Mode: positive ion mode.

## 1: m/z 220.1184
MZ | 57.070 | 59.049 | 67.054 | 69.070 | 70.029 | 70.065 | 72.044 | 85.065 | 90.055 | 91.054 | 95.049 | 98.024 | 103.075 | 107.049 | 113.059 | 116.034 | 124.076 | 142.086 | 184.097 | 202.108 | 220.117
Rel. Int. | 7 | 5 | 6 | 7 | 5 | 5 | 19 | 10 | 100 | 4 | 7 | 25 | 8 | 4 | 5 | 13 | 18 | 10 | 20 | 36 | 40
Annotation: [M+H]+ of pantothenic acid (C9H17NO5); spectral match. CC(C)(CO)C(O)C(=O)NCCC(=O)O. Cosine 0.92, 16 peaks. Retention time: 3.1 min.
Peak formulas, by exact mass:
- 220.117 precursor
- 202.108 C9H16NO4+ (loss of H2O)
- 184.097 C9H14NO3+ (loss of 2 H2O)
- 142.086 C7H12NO2+ (loss of C2H6O3)
- 124.076 C7H10NO+ (loss of C2H8O4)
- 116.034 C4H6NO3+
- 113.059 C6H9O2+
- 103.075 C5H11O2+
- 98.024 C4H4NO2+
- 95.049 C6H7O+
- 90.055 C3H8NO2+
- 85.065 C5H9O+
- 72.044 C3H6NO+
- 70.029 C3H4NO+
- 69.070 C5H9+
- 67.054 C5H7+
- 59.049 C3H7O+
- 57.070 C4H9+

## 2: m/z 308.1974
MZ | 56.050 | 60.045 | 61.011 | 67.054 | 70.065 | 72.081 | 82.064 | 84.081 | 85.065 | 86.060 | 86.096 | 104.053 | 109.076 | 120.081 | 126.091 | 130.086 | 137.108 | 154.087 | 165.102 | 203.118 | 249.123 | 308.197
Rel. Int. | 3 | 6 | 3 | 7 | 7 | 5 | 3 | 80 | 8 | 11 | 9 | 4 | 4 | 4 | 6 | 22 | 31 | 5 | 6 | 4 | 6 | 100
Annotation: Ion formula C16H26N3O3+; adduct and structure open. Retention time: 3.1 min.
Candidates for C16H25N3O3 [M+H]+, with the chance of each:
- 9% CC(=O)NC(CCCCn1c(C)nc2c1CCCC2)C(=O)O (in silico)
- 4% CC(=O)NC(CCCCn1ccnc1C1CCCC1)C(=O)O (in silico)
- 87% other
Peak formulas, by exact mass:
- 308.197 precursor
- 249.123 C13H17N2O3+ (loss of C3H9N)
- 203.118 C12H15N2O+
- 165.102 C9H13N2O+
- 154.087 C8H12NO2+
- 137.108 C8H13N2+
- 130.086 C6H12NO2+
- 126.091 C7H12NO+
- 120.081 C8H10N+
- 109.076 C6H9N2+
- 86.096 C5H12N+
- 86.060 C4H8NO+
- 85.065 C5H9O+
- 84.081 C5H10N+
- 82.064 C5H8N+
- 72.081 C4H10N+
- 70.065 C4H8N+
- 67.054 C5H7+
- 60.045 C2H6NO+
- 56.050 C3H6N+

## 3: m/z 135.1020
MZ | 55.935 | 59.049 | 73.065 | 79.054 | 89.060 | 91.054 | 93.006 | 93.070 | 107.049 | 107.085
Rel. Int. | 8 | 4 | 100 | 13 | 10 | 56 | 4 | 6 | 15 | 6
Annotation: Ion formula C6H15O3+; adduct and structure open. May be an in-source fragment. Retention time: 3.1 min.
Peak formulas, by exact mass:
- 89.060 C4H9O2+ (loss of C2H6O)
- 73.065 C4H9O+ (loss of C2H6O2)
- 59.049 C3H7O+ (loss of C3H8O2)

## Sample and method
Organism or sample type: Mus musculus
Mass spectrometer: Q Exactive
Run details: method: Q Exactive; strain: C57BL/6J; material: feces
Title: Hyperglycemic Gut Antibiotic Resilience
